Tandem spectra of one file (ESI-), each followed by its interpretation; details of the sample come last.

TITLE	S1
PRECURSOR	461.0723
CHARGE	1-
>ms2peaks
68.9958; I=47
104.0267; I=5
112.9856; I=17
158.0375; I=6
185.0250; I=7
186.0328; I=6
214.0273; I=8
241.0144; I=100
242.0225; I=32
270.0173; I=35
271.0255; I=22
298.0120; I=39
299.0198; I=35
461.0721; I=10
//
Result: C21H17O12-; most likely C21H18O12 as [M-H]-. No structure assigned. Estimated probability 0.99. Observed at 5.8 min. CE 60.

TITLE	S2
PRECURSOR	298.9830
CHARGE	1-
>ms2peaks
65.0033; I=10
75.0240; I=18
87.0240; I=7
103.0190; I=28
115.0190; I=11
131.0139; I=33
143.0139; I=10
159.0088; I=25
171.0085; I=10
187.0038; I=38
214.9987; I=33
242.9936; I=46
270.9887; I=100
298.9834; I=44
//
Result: C14H3O8-; most likely C14H4O8 as [M-H]-. No structure assigned. Estimated probability 0.95. Observed at 5.8 min. CE 60.

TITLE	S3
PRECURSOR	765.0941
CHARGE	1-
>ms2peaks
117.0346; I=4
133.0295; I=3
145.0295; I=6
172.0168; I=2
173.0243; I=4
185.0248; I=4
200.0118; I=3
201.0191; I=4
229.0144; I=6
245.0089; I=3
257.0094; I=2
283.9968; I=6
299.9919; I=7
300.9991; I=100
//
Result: C35H25O20-; most likely C35H26O20 as [M-H]-. No structure assigned. Class: Tannins. Estimated probability 0.92. Observed at 5.8 min. CE 60.
Peak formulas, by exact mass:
- 145.0295 C9H5O2-
- 117.0346 C8H5O-

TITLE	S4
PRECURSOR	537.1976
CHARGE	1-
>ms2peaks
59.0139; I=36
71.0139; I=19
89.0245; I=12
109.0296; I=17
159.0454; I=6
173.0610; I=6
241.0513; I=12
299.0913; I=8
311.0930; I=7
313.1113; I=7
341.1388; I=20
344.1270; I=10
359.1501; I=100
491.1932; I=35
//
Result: The ion is C26H33O12-. Class: Lignan glycosides. Estimated probability 1.00. Observed at 5.9 min. CE 60.
Peak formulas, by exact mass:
- 491.1932 C25H31O10- loss of CH2O2
- 359.1501 C20H23O6-
- 344.1270 C19H20O6-•
- 341.1388 C20H21O5-
- 311.0930 C18H15O5-
- 241.0513 C14H9O4-
- 173.0610 C11H9O2-
- 159.0454 C10H7O2-
- 109.0296 C6H5O2-
- 89.0245 C3H5O3-
- 71.0139 C3H3O2-
- 59.0139 C2H3O2-

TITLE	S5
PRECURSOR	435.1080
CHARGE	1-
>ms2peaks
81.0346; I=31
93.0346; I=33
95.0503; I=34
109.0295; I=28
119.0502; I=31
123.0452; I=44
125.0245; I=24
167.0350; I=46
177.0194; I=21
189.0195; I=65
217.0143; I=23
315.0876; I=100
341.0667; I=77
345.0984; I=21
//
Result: C24H19O8-; most likely C24H20O8 as [M-H]-. No structure assigned. Estimated probability 0.98. Observed at 5.9 min. CE 60.
Peak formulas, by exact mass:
- 341.0667 C18H13O7- loss of C6H6O
- 315.0876 C17H15O6-
- 177.0194 C9H5O4-
- 167.0350 C8H7O4-
- 125.0245 C6H5O3-
- 123.0452 C7H7O2-
- 119.0502 C8H7O-
- 109.0295 C6H5O2-
- 95.0503 C6H7O-
- 93.0346 C6H5O-
- 81.0346 C5H5O-

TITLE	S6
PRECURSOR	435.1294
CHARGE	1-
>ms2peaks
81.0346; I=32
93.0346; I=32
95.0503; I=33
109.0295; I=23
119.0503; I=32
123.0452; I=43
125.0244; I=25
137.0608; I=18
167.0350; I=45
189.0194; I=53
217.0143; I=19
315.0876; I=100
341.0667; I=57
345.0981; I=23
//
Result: Tentative: Nothofagin (C21H24O10, [M-H]-), O=C(CCc1ccc(O)cc1)c1c(O)cc(O)c(C2OC(CO)C(O)C(O)C2O)c1O, or a close isomer. Observed at 5.9 min. CE 60.
Peak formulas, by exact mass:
- 345.0981 C18H17O7- loss of C3H6O3
- 315.0876 C17H15O6-
- 167.0350 C8H7O4-
- 137.0608 C8H9O2-
- 125.0244 C6H5O3-
- 123.0452 C7H7O2-
- 119.0503 C8H7O-
- 95.0503 C6H7O-
- 93.0346 C6H5O-
- 81.0346 C5H5O-

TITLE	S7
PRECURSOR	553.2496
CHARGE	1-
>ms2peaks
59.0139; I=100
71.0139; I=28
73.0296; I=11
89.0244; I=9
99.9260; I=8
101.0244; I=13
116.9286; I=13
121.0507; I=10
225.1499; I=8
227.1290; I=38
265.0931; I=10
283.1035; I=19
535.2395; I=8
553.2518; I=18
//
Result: The ion is C24H41O14-. Estimated probability 0.99. Observed at 5.9 min. CE 60.
Peak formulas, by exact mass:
- 553.2518 precursor
- 535.2395 C24H39O13- loss of H2O
- 283.1035 C10H19O9-
- 265.0931 C10H17O8-
- 227.1290 C12H19O4-
- 225.1499 C13H21O3-
- 121.0507 C4H9O4-
- 101.0244 C4H5O3-
- 89.0244 C3H5O3-
- 73.0296 C3H5O2-
- 71.0139 C3H3O2-
- 59.0139 C2H3O2-

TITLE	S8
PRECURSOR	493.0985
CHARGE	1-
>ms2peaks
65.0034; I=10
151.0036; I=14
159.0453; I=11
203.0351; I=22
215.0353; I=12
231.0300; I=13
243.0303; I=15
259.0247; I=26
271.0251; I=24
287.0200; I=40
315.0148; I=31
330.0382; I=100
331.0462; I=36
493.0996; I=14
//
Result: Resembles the [M-H]- spectrum of Myricetin-3-O-galactoside (O=c1c(OC2OC(CO)C(O)C(O)C2O)c(-c2cc(O)c(O)c(O)c2)oc2cc(O)cc(O)c12, m/z 479.0831); the precursor differs by +CH2. So [M-H]- of C22H22O13. Probably one more CH2 (methylated form or homolog); the site is not known. The formula is firmer than the structure. Observed at 5.9 min. CE 60.
Peak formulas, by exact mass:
- 493.0996 precursor
- 331.0462 C16H11O8-
- 330.0382 C16H10O8-•
- 259.0247 C13H7O6-
- 243.0303 C13H7O5-
- 231.0300 C12H7O5-
- 215.0353 C12H7O4-
- 203.0351 C11H7O4-
- 159.0453 C10H7O2-
- 65.0034 C4HO-

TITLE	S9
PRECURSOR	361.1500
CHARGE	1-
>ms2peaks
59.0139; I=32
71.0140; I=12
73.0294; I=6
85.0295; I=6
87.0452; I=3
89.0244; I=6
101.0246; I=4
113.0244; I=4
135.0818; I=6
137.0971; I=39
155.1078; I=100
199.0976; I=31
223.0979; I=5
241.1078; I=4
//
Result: Level 3: related to the [M-H]- ion of Deoxyloganic acid (Not validated), CC1CCC2C(C(=O)O)=COC(OC3OC(CO)C(O)C(O)C3O)C12, with +H2 (+2.0157 Da). That gives C16H26O9 ([M-H]-). The scaffold is a hypothesis. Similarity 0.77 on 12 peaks. Observed at 5.9 min. CE 60.
Peak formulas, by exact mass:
- 223.0979 C12H15O4-
- 199.0976 C10H15O4-
- 155.1078 C9H15O2-
- 137.0971 C9H13O-
- 135.0818 C9H11O-
- 113.0244 C5H5O3-
- 101.0246 C4H5O3-
- 89.0244 C3H5O3-
- 87.0452 C4H7O2-
- 85.0295 C4H5O2-
- 73.0294 C3H5O2-
- 71.0140 C3H3O2-
- 59.0139 C2H3O2-

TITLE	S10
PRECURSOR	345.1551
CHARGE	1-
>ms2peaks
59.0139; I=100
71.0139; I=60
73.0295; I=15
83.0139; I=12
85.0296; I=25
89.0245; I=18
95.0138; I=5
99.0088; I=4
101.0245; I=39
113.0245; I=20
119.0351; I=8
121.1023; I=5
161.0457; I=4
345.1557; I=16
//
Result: The ion is C16H25O8-. Estimated probability 1.00. Observed at 5.9 min. CE 60.
Peak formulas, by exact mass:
- 345.1557 precursor
- 161.0457 C6H9O5-
- 121.1023 C9H13-
- 119.0351 C4H7O4-
- 113.0245 C5H5O3-
- 101.0245 C4H5O3-
- 99.0088 C4H3O3-
- 95.0138 C5H3O2-
- 89.0245 C3H5O3-
- 85.0296 C4H5O2-
- 83.0139 C4H3O2-
- 73.0295 C3H5O2-
- 71.0139 C3H3O2-
- 59.0139 C2H3O2-

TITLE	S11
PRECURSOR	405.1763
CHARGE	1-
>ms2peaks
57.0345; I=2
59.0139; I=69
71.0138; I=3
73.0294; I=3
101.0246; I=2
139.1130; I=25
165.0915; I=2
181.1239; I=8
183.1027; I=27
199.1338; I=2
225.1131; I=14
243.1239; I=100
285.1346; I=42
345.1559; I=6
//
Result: C18H29O10-; most likely C18H30O10 as [M-H]-. No structure assigned. Estimated probability 0.98. Observed at 5.9 min. CE 60.
Peak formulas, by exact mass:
- 345.1559 C16H25O8- loss of C2H4O2
- 285.1346 C14H21O6-
- 243.1239 C12H19O5-
- 225.1131 C12H17O4-
- 183.1027 C10H15O3-
- 181.1239 C11H17O2-
- 139.1130 C9H15O-
- 59.0139 C2H3O2-

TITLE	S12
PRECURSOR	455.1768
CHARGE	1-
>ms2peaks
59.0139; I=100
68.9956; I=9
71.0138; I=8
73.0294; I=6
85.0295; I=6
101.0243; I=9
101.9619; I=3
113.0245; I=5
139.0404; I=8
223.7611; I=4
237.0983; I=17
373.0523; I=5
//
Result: Ion formula probably C18H31O13-. Estimated probability 0.79. Observed at 5.9 min. CE 60.
Peak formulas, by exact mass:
- 237.0983 C9H17O7-
- 139.0404 C7H7O3-
- 113.0245 C5H5O3-
- 101.0243 C4H5O3-
- 85.0295 C4H5O2-
- 73.0294 C3H5O2-
- 71.0138 C3H3O2-
- 59.0139 C2H3O2-

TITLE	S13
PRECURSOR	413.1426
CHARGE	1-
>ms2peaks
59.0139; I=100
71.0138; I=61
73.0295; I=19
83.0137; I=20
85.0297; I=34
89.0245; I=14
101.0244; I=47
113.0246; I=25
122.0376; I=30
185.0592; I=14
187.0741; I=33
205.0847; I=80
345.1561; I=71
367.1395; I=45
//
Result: The ion is C17H26NaO10-. Another ion of the same compound would help confirm this. Estimated probability 0.97. Observed at 6.0 min. CE 60.
Peak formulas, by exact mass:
- 345.1561 C16H25O8- loss of CHNaO2
- 205.0847 C10H14NaO3-
- 187.0741 C10H12NaO2-
- 185.0592 C10H10NaO2-
- 122.0376 C7H6O2-•
- 113.0246 C5H5O3-
- 101.0244 C4H5O3-
- 89.0245 C3H5O3-
- 85.0297 C4H5O2-
- 83.0137 C4H3O2-
- 73.0295 C3H5O2-
- 71.0138 C3H3O2-
- 59.0139 C2H3O2-

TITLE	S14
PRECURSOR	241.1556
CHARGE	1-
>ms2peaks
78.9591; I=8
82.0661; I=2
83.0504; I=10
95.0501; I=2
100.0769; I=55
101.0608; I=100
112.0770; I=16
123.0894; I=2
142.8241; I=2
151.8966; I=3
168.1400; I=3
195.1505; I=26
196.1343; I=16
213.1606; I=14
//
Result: The ion is C12H21N2O3-. Estimated probability 0.97. Observed at 6.0 min. CE 60.
Peak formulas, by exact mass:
- 213.1606 C11H21N2O2- loss of CO
- 196.1343 C11H18NO2- loss of CH3NO
- 195.1505 C11H19N2O- loss of CH2O2
- 112.0770 C6H10NO-
- 101.0608 C5H9O2-
- 100.0769 C5H10NO-
- 83.0504 C5H7O-

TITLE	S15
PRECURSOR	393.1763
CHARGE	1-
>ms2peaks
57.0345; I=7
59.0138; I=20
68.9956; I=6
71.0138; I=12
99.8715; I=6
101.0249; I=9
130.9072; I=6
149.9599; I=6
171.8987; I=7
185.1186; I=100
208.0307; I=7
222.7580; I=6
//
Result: The ion is C17H29O10-. Estimated probability 1.00. Observed at 6.0 min. CE 60.
Peak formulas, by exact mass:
- 185.1186 C10H17O3-
- 101.0249 C4H5O3-
- 71.0138 C3H3O2-
- 59.0138 C2H3O2-
- 57.0345 C3H5O-

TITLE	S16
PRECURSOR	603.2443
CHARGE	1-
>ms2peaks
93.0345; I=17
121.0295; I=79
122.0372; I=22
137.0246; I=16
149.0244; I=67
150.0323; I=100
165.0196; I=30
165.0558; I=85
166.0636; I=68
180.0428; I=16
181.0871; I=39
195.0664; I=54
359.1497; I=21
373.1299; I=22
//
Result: C31H39O12-; most likely C31H40O12 as [M-H]-. No structure assigned. Estimated probability 0.97. Observed at 6.0 min. CE 60.
Peak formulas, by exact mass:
- 373.1299 C20H21O7-
- 359.1497 C20H23O6-
- 195.0664 C10H11O4-
- 181.0871 C10H13O3-
- 180.0428 C9H8O4-•
- 166.0636 C9H10O3-•
- 165.0558 C9H9O3-
- 165.0196 C8H5O4-
- 150.0323 C8H6O3-•
- 149.0244 C8H5O3-
- 137.0246 C7H5O3-
- 122.0372 C7H6O2-•
- 121.0295 C7H5O2-
- 93.0345 C6H5O-
Candidates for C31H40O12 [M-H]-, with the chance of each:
- 0.18 COc1cc(C(O)C(CO)Oc2ccc(C(O)C(CO)Oc3c(OC)cc(CCCO)cc3OC)cc2OC)ccc1O
- 0.11 COc1cc(C(O)C(CO)Oc2c(OC)cc(C(O)C(CO)Oc3ccc(CCCO)cc3OC)cc2OC)ccc1O (in silico)
- 0.71 other

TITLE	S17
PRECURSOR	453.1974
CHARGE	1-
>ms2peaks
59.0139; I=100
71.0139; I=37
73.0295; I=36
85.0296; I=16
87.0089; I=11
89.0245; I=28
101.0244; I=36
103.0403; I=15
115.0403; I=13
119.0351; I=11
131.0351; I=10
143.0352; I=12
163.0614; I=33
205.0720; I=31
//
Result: The ion is C19H33O12-. Estimated probability 1.00. Observed at 6.0 min. CE 60.
Peak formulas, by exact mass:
- 205.0720 C8H13O6-
- 163.0614 C6H11O5-
- 143.0352 C6H7O4-
- 131.0351 C5H7O4-
- 119.0351 C4H7O4-
- 115.0403 C5H7O3-
- 103.0403 C4H7O3-
- 101.0244 C4H5O3-
- 89.0245 C3H5O3-
- 87.0089 C3H3O3-
- 85.0296 C4H5O2-
- 73.0295 C3H5O2-
- 71.0139 C3H3O2-
- 59.0139 C2H3O2-

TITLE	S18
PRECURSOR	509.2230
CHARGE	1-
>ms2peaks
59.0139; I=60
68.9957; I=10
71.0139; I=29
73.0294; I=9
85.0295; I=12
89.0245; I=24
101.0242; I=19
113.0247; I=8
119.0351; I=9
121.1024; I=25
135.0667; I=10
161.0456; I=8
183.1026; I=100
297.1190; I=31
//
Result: The ion is C22H37O13-. Estimated probability 1.00. Observed at 6.0 min. CE 60.
Peak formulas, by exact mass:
- 297.1190 C11H21O9-
- 183.1026 C10H15O3-
- 161.0456 C6H9O5-
- 135.0667 C5H11O4-
- 121.1024 C9H13-
- 119.0351 C4H7O4-
- 113.0247 C5H5O3-
- 101.0242 C4H5O3-
- 89.0245 C3H5O3-
- 85.0295 C4H5O2-
- 73.0294 C3H5O2-
- 71.0139 C3H3O2-
- 59.0139 C2H3O2-

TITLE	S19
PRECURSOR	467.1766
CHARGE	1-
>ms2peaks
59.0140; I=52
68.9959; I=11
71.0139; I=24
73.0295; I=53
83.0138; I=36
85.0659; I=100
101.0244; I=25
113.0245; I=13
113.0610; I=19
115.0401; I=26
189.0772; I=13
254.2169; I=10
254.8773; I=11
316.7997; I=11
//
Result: The ion is C19H31O13-. Estimated probability 0.98. Observed at 6.0 min. CE 60.
Peak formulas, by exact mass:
- 189.0772 C8H13O5-
- 115.0401 C5H7O3-
- 113.0610 C6H9O2-
- 113.0245 C5H5O3-
- 101.0244 C4H5O3-
- 85.0659 C5H9O-
- 83.0138 C4H3O2-
- 73.0295 C3H5O2-
- 71.0139 C3H3O2-
- 59.0140 C2H3O2-

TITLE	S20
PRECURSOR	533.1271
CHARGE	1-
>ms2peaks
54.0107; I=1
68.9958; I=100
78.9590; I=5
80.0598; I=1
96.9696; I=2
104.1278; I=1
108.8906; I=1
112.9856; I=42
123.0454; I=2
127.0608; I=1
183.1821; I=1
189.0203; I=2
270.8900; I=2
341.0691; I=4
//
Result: C23H24F3O11-; most likely C21H24O9 as [M+CF3COO]-. No structure assigned. Another ion of the same compound would help confirm this. Estimated probability 0.91. Observed at 6.1 min. CE 60.
Peak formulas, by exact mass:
- 112.9856 C2F3O2-
- 68.9958 CF3-

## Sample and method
MS platform: Thermo Q Exactive Orbitrap
Preparation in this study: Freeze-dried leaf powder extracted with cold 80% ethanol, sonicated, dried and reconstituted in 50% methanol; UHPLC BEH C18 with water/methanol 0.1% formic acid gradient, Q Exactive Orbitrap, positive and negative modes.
Sample metadata: run type: pooled QC; method: negative mode; chromatography: Reversed phase; ACQUITY UPLC BEH C18 (100 x 2.1mm,1.7um); material: Plant
Study: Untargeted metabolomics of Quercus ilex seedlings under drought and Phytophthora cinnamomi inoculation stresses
